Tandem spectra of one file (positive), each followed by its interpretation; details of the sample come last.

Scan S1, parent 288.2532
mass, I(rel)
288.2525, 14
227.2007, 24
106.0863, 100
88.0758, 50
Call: Peaks explained: 106.0863 C4H12NO2+, 88.0758 C4H10NO+. Lauryl diethanolamide, CCCCCCCCCCCC(=O)N(CCO)CCO or a close isomer (C16H33NO3, [M+H]+). Class: Fatty Acyls. Estimated probability 0.99. Retention 9.7 min.
Ranked candidates for C16H33NO3 [M+H]+: Lauryl diethanolamide, CCCCCCCCCCCC(=O)N(CCO)CCO: 0.16 | none of these: 0.84

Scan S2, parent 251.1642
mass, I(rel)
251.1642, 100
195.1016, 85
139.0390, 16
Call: Assigned ions: 195.1016 C11H15O3+, 139.0390 C7H7O3+. Composition C15H23O3+; not identified further. Class: Benzene and substituted derivatives. Estimated probability 1.00. Retention 9.8 min.

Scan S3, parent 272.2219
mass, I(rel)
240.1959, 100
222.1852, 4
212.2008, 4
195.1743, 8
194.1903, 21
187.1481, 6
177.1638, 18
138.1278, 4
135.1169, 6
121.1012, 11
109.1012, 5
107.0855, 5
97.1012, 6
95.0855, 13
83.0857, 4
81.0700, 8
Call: Assigned ions: 240.1959 C14H26NO2+, 195.1743 C13H23O+, 194.1903 C13H24N+, 177.1638 C13H21+, 121.1012 C9H13+, 95.0855 C7H11+. Composition C15H30NO3+; not identified further. Estimated probability 1.00. Retention 9.7 min.

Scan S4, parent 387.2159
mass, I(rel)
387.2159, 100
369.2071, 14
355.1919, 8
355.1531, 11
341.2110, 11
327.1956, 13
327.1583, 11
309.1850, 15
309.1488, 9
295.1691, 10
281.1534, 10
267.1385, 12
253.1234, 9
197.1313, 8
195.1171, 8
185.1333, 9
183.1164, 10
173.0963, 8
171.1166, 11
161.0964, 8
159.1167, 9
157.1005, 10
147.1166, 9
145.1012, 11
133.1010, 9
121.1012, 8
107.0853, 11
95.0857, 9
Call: Fragment formulas: 369.2071 C23H29O4+, 327.1956 C21H27O3+, 327.1583 C20H23O4+, 309.1850 C21H25O2+, 267.1385 C18H19O2+, 145.1012 C11H13+. Composition C23H31O5+; not identified further. Estimated probability 0.98. Retention 9.8 min.

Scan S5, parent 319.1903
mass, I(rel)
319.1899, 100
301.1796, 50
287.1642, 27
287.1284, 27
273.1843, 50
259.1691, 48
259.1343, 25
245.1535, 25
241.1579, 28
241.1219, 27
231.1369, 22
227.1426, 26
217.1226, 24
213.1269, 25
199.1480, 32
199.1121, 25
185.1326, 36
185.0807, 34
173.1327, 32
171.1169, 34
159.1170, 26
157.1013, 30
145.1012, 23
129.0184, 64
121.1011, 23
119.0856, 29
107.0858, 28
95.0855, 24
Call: Peaks explained: 301.1796 C19H25O3+, 129.0184 C5H5O4+. Composition C19H27O4+; not identified further. Estimated probability 0.99. Retention 9.8 min.

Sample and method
Source given for the study: environmental samples
Acquired on: Q Exactive
Extract: solid phase extraction (PPL), methanol
Material: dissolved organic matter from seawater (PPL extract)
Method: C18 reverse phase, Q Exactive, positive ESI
Project: Lab ETNP 2017 and 2018
